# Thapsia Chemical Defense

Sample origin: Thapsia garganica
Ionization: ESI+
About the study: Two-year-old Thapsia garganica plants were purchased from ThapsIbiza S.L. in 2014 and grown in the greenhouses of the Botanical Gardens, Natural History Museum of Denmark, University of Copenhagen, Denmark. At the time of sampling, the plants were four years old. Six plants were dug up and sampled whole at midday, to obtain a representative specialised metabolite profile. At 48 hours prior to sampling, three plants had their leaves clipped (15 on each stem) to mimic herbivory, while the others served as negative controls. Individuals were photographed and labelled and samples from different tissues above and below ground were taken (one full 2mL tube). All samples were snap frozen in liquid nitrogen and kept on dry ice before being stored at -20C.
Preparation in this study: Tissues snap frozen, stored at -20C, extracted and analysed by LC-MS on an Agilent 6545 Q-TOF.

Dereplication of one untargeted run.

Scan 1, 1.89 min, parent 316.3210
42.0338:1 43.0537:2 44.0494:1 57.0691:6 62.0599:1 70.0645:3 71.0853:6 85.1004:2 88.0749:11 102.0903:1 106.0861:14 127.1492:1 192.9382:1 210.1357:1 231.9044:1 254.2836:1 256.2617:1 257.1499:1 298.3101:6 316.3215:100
Level 3: related to the [M+H]+ ion of Lauryldiethanolamine, CCCCCCCCCCCCN(CCO)CCO, with +C3H6 (+42.0470 Da). (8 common, 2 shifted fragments) Likely C19H41NO2, observed as [M+H]+. Likely change: C3H6 more (longer chain). The link is tentative.
Annotated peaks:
316.3215 = precursor
298.3101 = C19H40NO+
256.2617 = C16H34NO+
254.2836 = C17H36N+
106.0861 = C4H12NO2+
102.0903 = C5H12NO+
88.0749 = C4H10NO+
85.1004 = C6H13+
71.0853 = C5H11+
70.0645 = C4H8N+
62.0599 = C2H8NO+
57.0691 = C4H9+

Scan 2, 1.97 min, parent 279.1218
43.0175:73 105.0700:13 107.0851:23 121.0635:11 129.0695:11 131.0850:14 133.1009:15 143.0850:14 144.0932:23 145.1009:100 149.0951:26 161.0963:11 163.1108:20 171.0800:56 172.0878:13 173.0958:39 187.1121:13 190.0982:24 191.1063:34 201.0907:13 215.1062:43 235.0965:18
Composition C15H19O5+; not identified further. (p = 0.99).
Annotated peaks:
235.0965 = C13H15O4+
215.1062 = C14H15O2+
201.0907 = C13H13O2+
191.1063 = C12H15O2+
190.0982 = C12H14O2+•
187.1121 = C13H15O+
173.0958 = C12H13O+
172.0878 = C12H12O+•
171.0800 = C12H11O+
163.1108 = C11H15O+
161.0963 = C11H13O+
149.0951 = C10H13O+
145.1009 = C11H13+
144.0932 = C11H12+•
143.0850 = C11H11+
133.1009 = C10H13+
131.0850 = C10H11+
129.0695 = C10H9+
121.0635 = C8H9O+
107.0851 = C8H11+
105.0700 = C8H9+
43.0175 = C2H3O+

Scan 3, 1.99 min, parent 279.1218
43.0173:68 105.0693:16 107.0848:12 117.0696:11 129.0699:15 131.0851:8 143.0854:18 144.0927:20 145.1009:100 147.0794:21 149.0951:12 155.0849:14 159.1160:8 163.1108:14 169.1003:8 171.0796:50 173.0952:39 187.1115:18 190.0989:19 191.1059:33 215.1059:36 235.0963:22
Composition C15H19O5+; not identified further. (p = 0.99).
Annotated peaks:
235.0963 = C13H15O4+
215.1059 = C14H15O2+
191.1059 = C12H15O2+
190.0989 = C12H14O2+•
187.1115 = C13H15O+
173.0952 = C12H13O+
171.0796 = C12H11O+
169.1003 = C13H13+
163.1108 = C11H15O+
159.1160 = C12H15+
155.0849 = C12H11+
149.0951 = C10H13O+
147.0794 = C10H11O+
145.1009 = C11H13+
144.0927 = C11H12+•
143.0854 = C11H11+
131.0851 = C10H11+
129.0699 = C10H9+
117.0696 = C9H9+
107.0848 = C8H11+
105.0693 = C8H9+
43.0173 = C2H3O+

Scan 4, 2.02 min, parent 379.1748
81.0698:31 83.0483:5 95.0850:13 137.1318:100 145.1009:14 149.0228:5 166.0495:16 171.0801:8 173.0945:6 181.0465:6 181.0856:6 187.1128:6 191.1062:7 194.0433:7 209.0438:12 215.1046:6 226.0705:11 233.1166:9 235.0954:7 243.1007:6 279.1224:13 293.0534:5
C20H27O7+; most likely C20H26O7 as [M+H]+. No structure assigned. (p = 0.91).
Annotated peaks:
279.1224 = C15H19O5+
243.1007 = C15H15O3+
235.0954 = C13H15O4+
233.1166 = C14H17O3+
215.1046 = C14H15O2+
209.0438 = C10H9O5+
191.1062 = C12H15O2+
181.0856 = C10H13O3+
173.0945 = C12H13O+
171.0801 = C12H11O+
149.0228 = C8H5O3+
145.1009 = C11H13+
137.1318 = C10H17+
95.0850 = C7H11+
83.0483 = C5H7O+
81.0698 = C6H9+

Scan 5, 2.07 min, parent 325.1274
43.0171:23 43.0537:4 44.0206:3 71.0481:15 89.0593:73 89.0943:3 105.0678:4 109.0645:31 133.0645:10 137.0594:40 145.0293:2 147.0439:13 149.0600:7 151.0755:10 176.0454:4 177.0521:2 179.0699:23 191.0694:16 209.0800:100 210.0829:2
C16H21O7+; most likely C16H20O7 as [M+H]+. No structure assigned. (p = 0.93).
Possible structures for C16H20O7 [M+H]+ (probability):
13% COc1cc(C(O)C(C)OC(=O)C2(C)OC2C)cc2c1OCO2 (in silico)
87% something else
Annotated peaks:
209.0800 = C11H13O4+
191.0694 = C11H11O3+
179.0699 = C10H11O3+
151.0755 = C9H11O2+
149.0600 = C9H9O2+
147.0439 = C9H7O2+
137.0594 = C8H9O2+
133.0645 = C9H9O+
109.0645 = C7H9O+
89.0593 = C4H9O2+
71.0481 = C4H7O+
43.0171 = C2H3O+

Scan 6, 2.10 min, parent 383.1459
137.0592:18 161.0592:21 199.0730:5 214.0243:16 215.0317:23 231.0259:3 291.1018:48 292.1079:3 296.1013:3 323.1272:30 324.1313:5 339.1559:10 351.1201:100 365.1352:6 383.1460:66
Composition C22H23O6+; not identified further. (p = 0.99).
Annotated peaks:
383.1460 = precursor
365.1352 = C22H21O5+
351.1201 = C21H19O5+
339.1559 = C21H23O4+
323.1272 = C20H19O4+
291.1018 = C19H15O3+
215.0317 = C12H7O4+
199.0730 = C13H11O2+
161.0592 = C10H9O2+
137.0592 = C8H9O2+

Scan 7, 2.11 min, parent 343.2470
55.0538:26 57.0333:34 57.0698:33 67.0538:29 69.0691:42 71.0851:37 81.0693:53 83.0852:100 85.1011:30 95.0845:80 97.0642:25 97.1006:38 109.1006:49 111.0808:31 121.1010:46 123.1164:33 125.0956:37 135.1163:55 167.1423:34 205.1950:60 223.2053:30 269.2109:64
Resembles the [M+H-H2O]+ spectrum of MG 16:1 (m/z 311.2581); the precursor differs by +O2. (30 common, 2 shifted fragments) Ion formula C19H35O5+. Suggests two more oxygens. Treat the relationship as a lead only.
Annotated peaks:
269.2109 = C16H29O3+
167.1423 = C11H19O+
135.1163 = C10H15+
125.0956 = C8H13O+
123.1164 = C9H15+
121.1010 = C9H13+
111.0808 = C7H11O+
109.1006 = C8H13+
97.1006 = C7H13+
97.0642 = C6H9O+
95.0845 = C7H11+
85.1011 = C6H13+
83.0852 = C6H11+
81.0693 = C6H9+
71.0851 = C5H11+
69.0691 = C5H9+
67.0538 = C5H7+
57.0698 = C4H9+
57.0333 = C3H5O+
55.0538 = C4H7+

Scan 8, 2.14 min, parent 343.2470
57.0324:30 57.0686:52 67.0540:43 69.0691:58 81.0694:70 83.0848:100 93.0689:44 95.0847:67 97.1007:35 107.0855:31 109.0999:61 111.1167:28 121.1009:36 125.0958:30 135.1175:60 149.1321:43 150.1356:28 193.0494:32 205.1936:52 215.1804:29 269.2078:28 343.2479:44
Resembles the [M+H-H2O]+ spectrum of MG 16:1 (m/z 311.2581); the precursor differs by +O2. (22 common, 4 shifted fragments) Ion formula C19H35O5+. The scaffold is a hypothesis.
Annotated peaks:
343.2479 = precursor
269.2078 = C16H29O3+
149.1321 = C11H17+
125.0958 = C8H13O+
121.1009 = C9H13+
111.1167 = C8H15+
109.0999 = C8H13+
107.0855 = C8H11+
97.1007 = C7H13+
95.0847 = C7H11+
93.0689 = C7H9+
83.0848 = C6H11+
81.0694 = C6H9+
69.0691 = C5H9+
67.0540 = C5H7+
57.0686 = C4H9+
57.0324 = C3H5O+

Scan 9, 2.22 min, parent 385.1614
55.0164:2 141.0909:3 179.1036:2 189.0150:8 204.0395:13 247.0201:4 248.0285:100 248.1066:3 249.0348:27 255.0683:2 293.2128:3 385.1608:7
C20H26NaO6+; most likely C20H26O6 as [M+Na]+. No structure assigned. (p = 0.96).
Annotated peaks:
385.1608 = precursor
189.0150 = C8H6NaO4+

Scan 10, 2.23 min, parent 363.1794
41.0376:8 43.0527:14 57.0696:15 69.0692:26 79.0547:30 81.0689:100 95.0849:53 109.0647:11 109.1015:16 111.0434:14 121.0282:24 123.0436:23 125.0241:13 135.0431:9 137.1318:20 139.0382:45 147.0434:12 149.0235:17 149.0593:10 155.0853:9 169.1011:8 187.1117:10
C20H27O6+; most likely C20H26O6 as [M+H]+. No structure assigned. (p = 0.91).
Annotated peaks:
187.1117 = C13H15O+
169.1011 = C13H13+
155.0853 = C12H11+
149.0593 = C9H9O2+
149.0235 = C8H5O3+
147.0434 = C9H7O2+
139.0382 = C7H7O3+
137.1318 = C10H17+
135.0431 = C8H7O2+
123.0436 = C7H7O2+
121.0282 = C7H5O2+
111.0434 = C6H7O2+
109.1015 = C8H13+
109.0647 = C7H9O+
95.0849 = C7H11+
81.0689 = C6H9+
79.0547 = C6H7+
69.0692 = C5H9+
57.0696 = C4H9+
41.0376 = C3H5+

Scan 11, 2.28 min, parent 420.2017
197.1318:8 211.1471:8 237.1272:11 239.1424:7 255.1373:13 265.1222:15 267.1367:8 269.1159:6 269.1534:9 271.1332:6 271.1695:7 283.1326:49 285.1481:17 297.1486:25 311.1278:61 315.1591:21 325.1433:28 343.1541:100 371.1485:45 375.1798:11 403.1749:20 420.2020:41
C22H30NO7+; most likely C22H26O7 as [M+NH4]+. No structure assigned. (p = 0.95).
Possible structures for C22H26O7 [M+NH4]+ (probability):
7% C=C1CC23CC1CCC2C12OC(=O)C(C)(C4OC4C1OC(C)=O)C2C3C(=O)OC
7% C=CC1(C)CCC2C(C)(COC(C)=O)C3C=C4C=C(OC)OC(=O)C1C42OC3=O
86% something else
Annotated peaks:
420.2020 = precursor
403.1749 = C22H27O7+
375.1798 = C21H27O6+
371.1485 = C21H23O6+
343.1541 = C20H23O5+
325.1433 = C20H21O4+
315.1591 = C19H23O4+
311.1278 = C19H19O4+
297.1486 = C19H21O3+
285.1481 = C18H21O3+
283.1326 = C18H19O3+
271.1695 = C18H23O2+
271.1332 = C17H19O3+
269.1534 = C18H21O2+
269.1159 = C17H17O3+
267.1367 = C18H19O2+
255.1373 = C17H19O2+
239.1424 = C17H19O+
237.1272 = C17H17O+
211.1471 = C16H19+
197.1318 = C15H17+

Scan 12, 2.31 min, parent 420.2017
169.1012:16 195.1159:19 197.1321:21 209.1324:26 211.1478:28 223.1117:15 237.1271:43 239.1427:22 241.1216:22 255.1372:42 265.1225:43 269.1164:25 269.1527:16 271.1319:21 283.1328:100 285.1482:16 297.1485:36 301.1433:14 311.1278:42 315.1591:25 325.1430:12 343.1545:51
C22H30NO7+; most likely C22H26O7 as [M+NH4]+. No structure assigned. (p = 0.96).
Possible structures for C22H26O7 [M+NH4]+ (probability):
8% C=C1CC23CC1CCC2C12OC(=O)C(C)(C4OC4C1OC(C)=O)C2C3C(=O)OC
7% C=CC1(C)CCC2C(C)(COC(C)=O)C3C=C4C=C(OC)OC(=O)C1C42OC3=O
85% something else
Annotated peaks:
343.1545 = C20H23O5+
325.1430 = C20H21O4+
315.1591 = C19H23O4+
311.1278 = C19H19O4+
301.1433 = C18H21O4+
297.1485 = C19H21O3+
285.1482 = C18H21O3+
283.1328 = C18H19O3+
271.1319 = C17H19O3+
269.1527 = C18H21O2+
269.1164 = C17H17O3+
255.1372 = C17H19O2+
241.1216 = C16H17O2+
239.1427 = C17H19O+
237.1271 = C17H17O+
223.1117 = C16H15O+
211.1478 = C16H19+
209.1324 = C16H17+
197.1321 = C15H17+
195.1159 = C15H15+
169.1012 = C13H13+

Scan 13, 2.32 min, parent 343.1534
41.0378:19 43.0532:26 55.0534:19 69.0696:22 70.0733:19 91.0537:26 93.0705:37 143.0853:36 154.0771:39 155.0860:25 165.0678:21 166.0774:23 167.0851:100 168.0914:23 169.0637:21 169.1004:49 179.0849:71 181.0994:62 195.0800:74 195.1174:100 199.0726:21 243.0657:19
Composition C20H23O5+; not identified further. May be an in-source fragment. (p = 0.95).
Annotated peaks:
243.0657 = C14H11O4+
195.0800 = C14H11O+
181.0994 = C14H13+
179.0849 = C14H11+
169.1004 = C13H13+
169.0637 = C12H9O+
167.0851 = C13H11+
166.0774 = C13H10+•
155.0860 = C12H11+
154.0771 = C12H10+•
143.0853 = C11H11+
93.0705 = C7H9+
91.0537 = C7H7+
69.0696 = C5H9+
55.0534 = C4H7+
43.0532 = C3H7+
41.0378 = C3H5+

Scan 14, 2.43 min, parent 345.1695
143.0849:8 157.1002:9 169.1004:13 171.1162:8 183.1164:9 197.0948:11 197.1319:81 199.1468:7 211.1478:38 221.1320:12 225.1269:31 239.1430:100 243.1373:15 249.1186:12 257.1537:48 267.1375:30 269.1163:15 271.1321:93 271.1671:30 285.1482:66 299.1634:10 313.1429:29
Tentative composition C20H25O5+. (p = 0.80).
Annotated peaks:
313.1429 = C19H21O4+
299.1634 = C19H23O3+
285.1482 = C18H21O3+
271.1671 = C18H23O2+
271.1321 = C17H19O3+
269.1163 = C17H17O3+
267.1375 = C18H19O2+
257.1537 = C17H21O2+
243.1373 = C16H19O2+
239.1430 = C17H19O+
225.1269 = C16H17O+
221.1320 = C17H17+
211.1478 = C16H19+
199.1468 = C15H19+
197.1319 = C15H17+
197.0948 = C14H13O+
183.1164 = C14H15+
171.1162 = C13H15+
169.1004 = C13H13+
157.1002 = C12H13+
143.0849 = C11H11+

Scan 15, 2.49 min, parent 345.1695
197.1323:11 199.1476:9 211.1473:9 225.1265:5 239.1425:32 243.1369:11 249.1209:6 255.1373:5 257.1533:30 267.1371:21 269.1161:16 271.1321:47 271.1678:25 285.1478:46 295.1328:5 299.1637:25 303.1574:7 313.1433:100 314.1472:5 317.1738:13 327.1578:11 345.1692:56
Tentative composition C20H25O5+. (p = 0.80).
Annotated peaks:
345.1692 = precursor
327.1578 = C20H23O4+
317.1738 = C19H25O4+
313.1433 = C19H21O4+
303.1574 = C18H23O4+
299.1637 = C19H23O3+
295.1328 = C19H19O3+
285.1478 = C18H21O3+
271.1678 = C18H23O2+
271.1321 = C17H19O3+
269.1161 = C17H17O3+
267.1371 = C18H19O2+
257.1533 = C17H21O2+
255.1373 = C17H19O2+
243.1369 = C16H19O2+
239.1425 = C17H19O+
225.1265 = C16H17O+
211.1473 = C16H19+
199.1476 = C15H19+
197.1323 = C15H17+

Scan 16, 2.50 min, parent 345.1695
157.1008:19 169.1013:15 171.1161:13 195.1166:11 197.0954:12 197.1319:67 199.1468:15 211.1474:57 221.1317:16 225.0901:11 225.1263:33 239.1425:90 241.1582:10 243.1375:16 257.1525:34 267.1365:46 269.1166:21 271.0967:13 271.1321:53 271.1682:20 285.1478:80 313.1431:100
Tentative composition C20H25O5+. (p = 0.80).
Annotated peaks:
313.1431 = C19H21O4+
285.1478 = C18H21O3+
271.1682 = C18H23O2+
271.1321 = C17H19O3+
271.0967 = C16H15O4+
269.1166 = C17H17O3+
267.1365 = C18H19O2+
257.1525 = C17H21O2+
243.1375 = C16H19O2+
241.1582 = C17H21O+
239.1425 = C17H19O+
225.1263 = C16H17O+
225.0901 = C15H13O2+
221.1317 = C17H17+
211.1474 = C16H19+
199.1468 = C15H19+
197.1319 = C15H17+
197.0954 = C14H13O+
195.1166 = C15H15+
171.1161 = C13H15+
169.1013 = C13H13+
157.1008 = C12H13+

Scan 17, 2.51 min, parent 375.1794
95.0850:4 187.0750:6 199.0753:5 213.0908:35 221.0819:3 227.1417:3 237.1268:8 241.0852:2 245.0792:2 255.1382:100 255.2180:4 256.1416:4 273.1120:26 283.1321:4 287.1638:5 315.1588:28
C21H27O6+; most likely C21H26O6 as [M+H]+. No structure assigned. (p = 0.97).
Annotated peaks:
315.1588 = C19H23O4+
287.1638 = C18H23O3+
273.1120 = C16H17O4+
255.1382 = C17H19O2+
237.1268 = C17H17O+
213.0908 = C14H13O2+
199.0753 = C13H11O2+
187.0750 = C12H11O2+

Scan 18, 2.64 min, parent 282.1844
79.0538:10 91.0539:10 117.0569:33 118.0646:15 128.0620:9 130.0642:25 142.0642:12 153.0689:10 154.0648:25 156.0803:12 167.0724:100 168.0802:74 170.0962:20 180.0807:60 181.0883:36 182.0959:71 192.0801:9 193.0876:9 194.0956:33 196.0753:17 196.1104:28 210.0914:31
C19H24NO+; most likely C19H23NO as [M+H]+. No structure assigned. (p = 0.92).
Annotated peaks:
210.0914 = C14H12NO+
196.1104 = C14H14N+
196.0753 = C13H10NO+
194.0956 = C14H12N+
182.0959 = C13H12N+
181.0883 = C13H11N+•
180.0807 = C13H10N+
170.0962 = C12H12N+
168.0802 = C12H10N+
167.0724 = C12H9N+•
156.0803 = C11H10N+
154.0648 = C11H8N+
153.0689 = C12H9+
142.0642 = C10H8N+
130.0642 = C9H8N+
118.0646 = C8H8N+
117.0569 = C8H7N+•
91.0539 = C7H7+
79.0538 = C6H7+

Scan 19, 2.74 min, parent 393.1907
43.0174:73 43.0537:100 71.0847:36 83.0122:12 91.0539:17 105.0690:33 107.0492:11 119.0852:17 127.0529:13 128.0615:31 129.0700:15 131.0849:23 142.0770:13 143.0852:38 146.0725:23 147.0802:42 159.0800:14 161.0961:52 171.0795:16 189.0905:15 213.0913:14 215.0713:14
C21H29O7+; most likely C21H28O7 as [M+H]+. No structure assigned. (p = 0.94).
Annotated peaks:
213.0913 = C14H13O2+
189.0905 = C12H13O2+
171.0795 = C12H11O+
161.0961 = C11H13O+
159.0800 = C11H11O+
147.0802 = C10H11O+
146.0725 = C10H10O+•
143.0852 = C11H11+
142.0770 = C11H10+•
131.0849 = C10H11+
129.0700 = C10H9+
128.0615 = C10H8+•
127.0529 = C10H7+
119.0852 = C9H11+
107.0492 = C7H7O+
105.0690 = C8H9+
91.0539 = C7H7+
83.0122 = C4H3O2+
71.0847 = C5H11+
43.0537 = C3H7+
43.0174 = C2H3O+

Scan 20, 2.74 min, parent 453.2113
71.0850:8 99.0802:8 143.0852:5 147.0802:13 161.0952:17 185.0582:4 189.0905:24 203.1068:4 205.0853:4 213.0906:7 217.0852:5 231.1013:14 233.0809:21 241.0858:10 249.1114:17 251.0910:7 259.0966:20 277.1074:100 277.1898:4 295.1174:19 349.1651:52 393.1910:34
C23H33O9+; most likely C23H32O9 as [M+H]+. No structure assigned. (p = 0.98).
Annotated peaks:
393.1910 = C21H29O7+
349.1651 = C19H25O6+
295.1174 = C15H19O6+
277.1074 = C15H17O5+
259.0966 = C15H15O4+
251.0910 = C13H15O5+
249.1114 = C14H17O4+
241.0858 = C15H13O3+
233.0809 = C13H13O4+
231.1013 = C14H15O3+
217.0852 = C13H13O3+
213.0906 = C14H13O2+
189.0905 = C12H13O2+
161.0952 = C11H13O+
147.0802 = C10H11O+
143.0852 = C11H11+
99.0802 = C6H11O+
71.0850 = C5H11+
